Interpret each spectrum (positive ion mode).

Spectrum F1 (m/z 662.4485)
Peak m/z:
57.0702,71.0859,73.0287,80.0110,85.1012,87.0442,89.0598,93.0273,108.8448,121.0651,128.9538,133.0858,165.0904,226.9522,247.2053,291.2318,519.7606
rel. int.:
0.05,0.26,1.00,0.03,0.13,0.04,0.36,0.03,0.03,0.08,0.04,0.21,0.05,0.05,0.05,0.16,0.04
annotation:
C4H9+,C5H11+,C3H5O2+,-,C6H13+,-,C4H9O2+,-,-,C8H9O+,-,C6H13O3+,C10H13O2+,-,C17H27O+,C19H31O2+,-
Identity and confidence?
Likely formula C34H60O11 ([M+NH4]+, ion C34H64NO11+). It comes off at 283 s.
Candidates for C34H60O11 [M+NH4]+, with the chance of each: CCCCCCCCCc1ccc(OCCOCCOCCOCCOCCOCCOCCOCCOCCOC=O)cc1 (in silico), p=0.14; CCCCCCCCCc1ccc(OCCOCCOCCOCCOCCOCCOCCOCCOCCC(=O)O)cc1, p=0.13; CCCCCCCCCc1ccc(OCCOCCOCCOCCOCCOCCOCCOCCOCC(=O)OC)cc1, p=0.05; something else, p=0.68

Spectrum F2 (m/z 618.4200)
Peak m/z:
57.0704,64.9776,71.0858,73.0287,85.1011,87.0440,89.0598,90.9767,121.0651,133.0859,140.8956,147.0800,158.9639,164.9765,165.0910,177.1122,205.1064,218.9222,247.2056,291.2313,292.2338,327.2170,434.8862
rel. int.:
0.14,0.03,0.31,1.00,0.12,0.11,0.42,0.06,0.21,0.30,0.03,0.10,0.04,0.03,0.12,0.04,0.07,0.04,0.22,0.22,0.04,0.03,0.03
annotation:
C4H9+,-,C5H11+,C3H5O2+,C6H13+,C4H7O2+,C4H9O2+,-,C8H9O+,C6H13O3+,-,C10H11O+,-,-,C10H13O2+,C8H17O4+,C9H17O5+,-,C17H27O+,C19H31O2+,-,-,-
Best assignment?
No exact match. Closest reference: Nonoxynol-9, CCCCCCCCCc1ccc(OCCOCCOCCOCCOCCOCCOCCOCCOCCO)cc1 ([M+NH4]+ 634.4525), shifted by -16.0313 (-CH4). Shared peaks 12, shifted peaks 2. Likely C32H56O10, observed as [M+NH4]+. The scaffold is a hypothesis. It comes off at 283 s.

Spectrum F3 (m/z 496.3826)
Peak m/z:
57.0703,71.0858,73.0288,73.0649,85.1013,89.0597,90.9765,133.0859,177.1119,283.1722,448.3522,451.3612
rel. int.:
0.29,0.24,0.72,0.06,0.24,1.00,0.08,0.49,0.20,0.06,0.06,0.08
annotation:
C4H9+,C5H11+,C3H5O2+,C4H9O+,C6H13+,C4H9O2+,-,C6H13O3+,C8H17O4+,-,-,C24H51O7+ (CH3NO lost)
What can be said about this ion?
Likely formula C25H50O8 ([M+NH4]+, ion C25H54NO8+). Class: Carboxylic acids and derivatives. It comes off at 295 s.
Candidates for C25H50O8 [M+NH4]+, with the chance of each: CCCCCCCCCCCCOCCOCCOCCOCCOCCOCCOC=O (in silico), p=0.18; something else, p=0.82

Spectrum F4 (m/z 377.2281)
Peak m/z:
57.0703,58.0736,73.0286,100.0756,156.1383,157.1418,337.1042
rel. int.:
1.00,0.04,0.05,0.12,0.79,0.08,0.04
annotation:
C4H9+,-,-,-,-,-,-
Annotation?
Composition C29H29+; not identified further. May be an in-source fragment. It comes off at 307 s.

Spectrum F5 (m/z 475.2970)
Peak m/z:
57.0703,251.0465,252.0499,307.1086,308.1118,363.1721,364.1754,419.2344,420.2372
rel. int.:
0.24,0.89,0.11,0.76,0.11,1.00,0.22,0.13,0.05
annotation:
C4H9+,C12H12O4P+,-,C16H20O4P+,-,C20H28O4P+,-,C24H36O4P+ (C4H8 lost),-
Annotation?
Likely formula C28H43O4P ([M+H]+, ion C28H44O4P+). It comes off at 310 s.
Candidates for C28H43O4P [M+H]+, with the chance of each: bis(2,4-ditert-butylphenyl) hydrogen phosphate, CC(C)(C)c1ccc(OP(=O)(O)Oc2ccc(C(C)(C)C)cc2C(C)(C)C)c(C(C)(C)C)c1, p=0.30; bis(2,6-ditert-butylphenyl) hydrogen phosphate, CC(C)(C)c1cccc(C(C)(C)C)c1OP(=O)(O)Oc1c(C(C)(C)C)cccc1C(C)(C)C, p=0.07; CC(C)(C)CC(C)(C)c1ccc(OP(=O)(O)Oc2ccc(C(C)(C)CC(C)(C)C)cc2)cc1, p=0.04; bis(3,5-ditert-butylphenyl) hydrogen phosphate, CC(C)(C)c1cc(OP(=O)(O)Oc2cc(C(C)(C)C)cc(C(C)(C)C)c2)cc(C(C)(C)C)c1, p=0.03; something else, p=0.56

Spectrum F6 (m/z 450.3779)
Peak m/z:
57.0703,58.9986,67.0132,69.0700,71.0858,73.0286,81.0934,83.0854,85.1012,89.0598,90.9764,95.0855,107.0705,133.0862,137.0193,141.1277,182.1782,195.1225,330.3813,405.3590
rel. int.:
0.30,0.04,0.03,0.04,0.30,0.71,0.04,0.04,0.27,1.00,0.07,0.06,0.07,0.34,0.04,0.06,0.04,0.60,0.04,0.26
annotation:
C4H9+,-,-,-,C5H11+,C3H5O2+,-,-,C6H13+,-,-,C7H11+,C4H11O3+,-,-,C9H17O+,-,C8H19O5+,-,C23H49O5+ (CH3NO lost)
Annotation?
Likely formula C24H48O6 ([M+NH4]+, ion C24H52NO6+). It comes off at 328 s.
Candidates for C24H48O6 [M+NH4]+, with the chance of each: CCCCCCCCCCCCCCCOCCOCCOCCOCCOC=O (in silico), p=0.20; something else, p=0.80

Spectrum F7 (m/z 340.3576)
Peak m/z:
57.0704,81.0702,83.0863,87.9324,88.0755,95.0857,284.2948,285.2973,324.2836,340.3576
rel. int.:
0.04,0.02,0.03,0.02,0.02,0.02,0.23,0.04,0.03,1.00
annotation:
C4H9+,C6H9+,C6H11+,-,C4H10NO+,C7H11+,C18H38NO+ (C4H8 lost),-,-,precursor
Best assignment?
Likely formula C22H45NO ([M+H]+, ion C22H46NO+). It comes off at 341 s.

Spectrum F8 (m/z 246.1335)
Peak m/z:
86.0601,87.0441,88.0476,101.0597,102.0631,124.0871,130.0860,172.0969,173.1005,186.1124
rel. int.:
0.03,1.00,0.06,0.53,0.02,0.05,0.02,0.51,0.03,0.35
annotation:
-,C4H7O2+,-,C5H9O2+,-,-,-,C8H14NO3+ (C3H6O2 lost),-,C9H16NO3+ (C2H4O2 lost)
What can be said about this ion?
Likely formula C11H19NO5 ([M+H]+, ion C11H20NO5+). It comes off at 354 s.
Candidates for C11H19NO5 [M+H]+, with the chance of each: CCC(=O)OCCN(CCOC(C)=O)C(C)=O (in silico), p=0.14; CCC(=O)N(CCOC(C)=O)CCOC(C)=O (in silico), p=0.05; something else, p=0.81

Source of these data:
Mass spectrometer: Q Exactive
Method: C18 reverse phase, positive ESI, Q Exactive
Run type: blank
MassIVE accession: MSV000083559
